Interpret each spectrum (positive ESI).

MsmsSpectrum(spectrum="F1", charge_state="1+", pepmass=182.0809, mz_array=np.array([91.0545, 95.0494, 105.0445, 107.0489, 118.0644, 119.0491, 123.0438, 136.0755, 137.0781, 147.0431]), intensity_array=np.array([100, 47, 16, 26, 9, 77, 61, 95, 8, 11]), ann=["C7H7+ benzyl/tropylium", "C6H7O+ (C3H5NO2 lost)", "", "C7H7O+ hydroxybenzyl", "C8H8N+ (CH2O2 + H2O lost)", "C8H7O+ (CH5NO2 lost)", "C7H7O2+ (C2H5NO lost)", "C8H10NO+ tyrosine immonium", "", "C9H7O2+ (H2O + NH3 lost)"])
Interpretation: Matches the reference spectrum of Tyrosine. Formula C9H11NO3, ion [M+H]+, structure NC(Cc1ccc(O)cc1)C(=O)O. Retention time: 0.3 min.

MsmsSpectrum(spectrum="F2", charge_state="1+", pepmass=384.1150, mz_array=np.array([136.0612, 162.0777, 188.0563, 192.0510, 206.0671, 220.1171, 234.0620, 252.0727, 253.0749, 384.1134]), intensity_array=np.array([10, 16, 11, 13, 9, 9, 14, 100, 10, 4]), ann=["", "C7H8N5+", "C8H6N5O+ (C6H12O7 lost)", "", "C8H8N5O2+ (C6H10O6 lost)", "", "C9H8N5O3+ (C5H10O5 lost)", "C9H10N5O4+ (C5H8O4 lost)", "", "precursor"])
Interpretation: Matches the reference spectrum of S-N6-succinyladenosine. Formula C14H17N5O8, ion [M+H]+, structure O=C(O)CC(Nc1ncnc2c1ncn2C1OC(CO)C(O)C1O)C(=O)O. Retention time: 0.6 min.

MsmsSpectrum(spectrum="F3", charge_state="1+", pepmass=220.1179, mz_array=np.array([70.0288, 90.0552, 95.0499, 96.0799, 98.0238, 116.0347, 124.0755, 142.0859, 184.0961, 202.1086]), intensity_array=np.array([19, 29, 21, 13, 52, 14, 100, 30, 18, 17]), ann=["C3H4NO+ (C6H14O4 lost)", "C3H8NO2+ (C6H10O3 lost)", "C6H7O+ (C3H11NO4 lost)", "C6H10N+ (C3H8O5 lost)", "C4H4NO2+ (C5H14O3 lost)", "C4H6NO3+ (C5H12O2 lost)", "C7H10NO+ (C2H8O4 lost)", "C7H12NO2+ (C2H6O3 lost)", "C9H14NO3+ (2 H2O lost)", ""])
Interpretation: C9H17NO5, [M+H]+: pantothenic acid or an isomer (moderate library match). CC(C)(CO)C(O)C(=O)NCCC(=O)O. Retention time: 0.6 min.

MsmsSpectrum(spectrum="F4", charge_state="1+", pepmass=166.0863, mz_array=np.array([77.0390, 79.0547, 91.0544, 93.0699, 95.0493, 103.0542, 104.0574, 105.0448, 120.0805, 121.0837]), intensity_array=np.array([3, 3, 6, 5, 4, 68, 6, 10, 100, 9]), ann=["", "C6H7+ (C3H5NO2 lost)", "C7H7+ benzyl/tropylium", "C7H9+ (C2H3NO2 lost)", "C6H7O+ (C3H5NO lost)", "C8H7+ (CH5NO2 lost)", "", "", "C8H10N+ phenylalanine immonium", ""])
Interpretation: [M+H]+ of Phenylalanine (C9H11NO2); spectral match. NC(Cc1ccccc1)C(=O)O. Retention time: 0.5 min.

MsmsSpectrum(spectrum="F5", charge_state="1+", pepmass=162.1124, mz_array=np.array([60.0835, 85.0279, 95.0514, 102.0911, 103.0391, 104.0415, 123.0452, 160.1333, 162.1123]), intensity_array=np.array([6, 35, 4, 60, 57, 4, 4, 5, 100]), ann=["", "C4H5O2+ (C3H11NO lost)", "", "C5H12NO+ (C2H4O2 lost)", "C4H7O3+ (C3H9N lost)", "", "", "", "precursor"])
Interpretation: The ion is C7H16NO3+. Retention time: 0.3 min.

MsmsSpectrum(spectrum="F6", charge_state="1+", pepmass=156.0764, mz_array=np.array([81.0447, 82.0531, 83.0607, 93.0448, 95.0602, 110.0709, 111.0736, 156.0734]), intensity_array=np.array([7, 14, 31, 37, 8, 100, 5, 3]), ann=["C4H5N2+ (C2H5NO2 lost)", "", "C4H7N2+ (C2H3NO2 lost)", "C5H5N2+ (CH5NO2 lost)", "C5H7N2+ (CH3NO2 lost)", "C5H8N3+ histidine immonium", "", ""])
Interpretation: Level 2: histidine | C6H9N3O2 | [M+H]+ | OC(=O)C(N)Cc1cnc[nH]1. Retention time: 0.2 min.

MsmsSpectrum(spectrum="F7", charge_state="1+", pepmass=264.1440, mz_array=np.array([86.0968, 87.0320, 128.1067, 131.0576, 132.1018, 182.1176, 200.1279, 201.1318, 228.1238, 246.1343]), intensity_array=np.array([21, 10, 11, 26, 18, 26, 100, 9, 22, 8]), ann=["C5H12N+ (C6H10O6 lost)", "", "C7H14NO+ (C4H8O5 lost)", "", "C6H14NO2+ (C5H8O4 lost)", "C10H16NO2+ (CH6O4 lost)", "C10H18NO3+ (CH2O2 + H2O lost)", "", "C11H18NO4+ (2 H2O lost)", "C11H20NO5+ (H2O lost)"])
Interpretation: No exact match. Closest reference: a known compound, CC(C)(C)C(N)C(=O)OCC(=O)C(O)C(O)C(O)CO ([M+H]+ 294.1547), shifted by -30.0106 (-CH2O). That gives C11H21NO6 ([M+H]+). Treat the relationship as a lead only. Retention time: 0.4 min.

MsmsSpectrum(spectrum="F8", charge_state="1+", pepmass=409.1865, mz_array=np.array([132.0779, 136.0777, 144.0806, 146.0588, 159.0890, 188.0697, 189.0732, 205.0959, 206.0995, 227.0812]), intensity_array=np.array([3, 3, 5, 21, 5, 100, 12, 19, 4, 5]), ann=["", "", "C10H10N+", "C7H6N4+•", "", "C11H10NO2+", "", "", "", "C13H11N2O2+ (C9H14N2O2 lost)"])
Interpretation: The ion is C22H25N4O4+. Retention time: 0.9 min.
Structure candidates for C11H12N2O2 [2M+H]+, most likely first: 0.30 Tryptophan, NC(Cc1c[nH]c2ccccc12)C(=O)O; 0.70 other

MsmsSpectrum(spectrum="F9", charge_state="1+", pepmass=298.1285, mz_array=np.array([91.0548, 120.0811, 130.0647, 132.0809, 144.0799, 156.0806, 198.0909, 216.1024, 234.1133, 262.1067]), intensity_array=np.array([16, 36, 26, 39, 17, 19, 18, 29, 100, 43]), ann=["C7H7+", "C8H10N+ (C6H10O6 lost)", "C9H8N+ (C5H12O6 lost)", "C9H10N+ (C5H10O6 lost)", "C10H10N+ (C4H10O6 lost)", "C11H10N+ (C3H10O6 lost)", "C13H12NO+ (CH8O5 lost)", "C13H14NO2+ (CH6O4 lost)", "C13H16NO3+ (CH2O2 + H2O lost)", "C14H16NO4+ (2 H2O lost)"])
Interpretation: C14H20NO6+; most likely C14H19NO6 as [M+H]+. No structure assigned. Likely class: Carboxylic acids and derivatives. Retention time: 0.6 min.
Structure candidates for C14H19NO6 [M+H]+, most likely first: 0.28 O=C(O)C(Cc1ccccc1)NCC1(O)OCC(O)C1O; 0.05 O=CC(NC(Cc1ccccc1)C(=O)O)C(O)C(O)CO (in silico); 0.03 O=C(O)C(Cc1ccccc1)N=CC(O)C(O)C(O)CO (in silico); 0.64 other

MsmsSpectrum(spectrum="F10", charge_state="1+", pepmass=227.1138, mz_array=np.array([93.0460, 95.0599, 110.0712, 112.0502, 122.0715, 137.0456, 142.0874, 152.0794, 156.0756, 164.0818]), intensity_array=np.array([4, 7, 100, 26, 16, 7, 16, 4, 18, 5]), ann=["", "C5H7N2+ (C4H8N2O3 lost)", "C5H8N3+ (C4H7NO3 lost)", "", "C6H8N3+ (C3H7NO3 lost)", "", "", "", "", "C8H10N3O+ (CH5NO2 lost)"])
Interpretation: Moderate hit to Carnosine, NCCC(O)=NC(Cc1cnc[nH]1)C(=O)O; C9H14N4O3 as [M+H]+. The formula is firmer than the structure. Retention time: 0.3 min.

MsmsSpectrum(spectrum="F11", charge_state="1+", pepmass=205.0970, mz_array=np.array([115.0545, 118.0648, 130.0647, 132.0805, 142.0649, 143.0725, 144.0802, 146.0600, 159.0916, 170.0602]), intensity_array=np.array([17, 93, 18, 30, 24, 51, 46, 100, 15, 19]), ann=["C9H7+ (C2H6N2O2 lost)", "C8H8N+ (C3H5NO2 lost)", "C9H8N+ indolylmethyl (quinolinium)", "C9H10N+ (C2H3NO2 lost)", "C10H8N+ (CH5NO2 lost)", "C10H9N+•", "C10H10N+ (CH3NO2 lost)", "C9H8NO+ (C2H5NO lost)", "C10H11N2+ tryptophan immonium", "C11H8NO+ (H2O + NH3 lost)"])
Interpretation: Neutral formula C11H12N2O2 ([M+H]+); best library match Tryptophan, SMILES NC(Cc1c[nH]c2ccccc12)C(=O)O. Retention time: 0.9 min.

MsmsSpectrum(spectrum="F12", charge_state="1+", pepmass=123.0550, mz_array=np.array([78.0341, 79.0407, 80.0500, 81.0533, 93.0449, 96.0450, 97.0488, 105.0448, 106.0310, 123.0554]), intensity_array=np.array([25, 5, 100, 7, 4, 39, 4, 6, 5, 85]), ann=["C5H4N+ (CH3NO lost)", "", "C5H6N+ (HNCO lost)", "", "", "C5H6NO+ (HCN lost)", "", "C6H5N2+ (H2O lost)", "", "precursor"])
Interpretation: Best structure, with high confidence: Nicotinamide, NC(=O)c1cccnc1 (C6H6N2O, [M+H]+). Likely class: Pyridines and derivatives. Retention time: 0.3 min.
Structure candidates for C6H6N2O [M+H]+, most likely first: 0.91 Nicotinamide, NC(=O)c1cccnc1; 0.09 other

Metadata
Source given for the study: food metagenome
MS platform: maXis
Material: food
Method: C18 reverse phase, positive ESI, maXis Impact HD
Extract: ethanol-water
Title: GFOP - Food - Plate1-26;28
Repository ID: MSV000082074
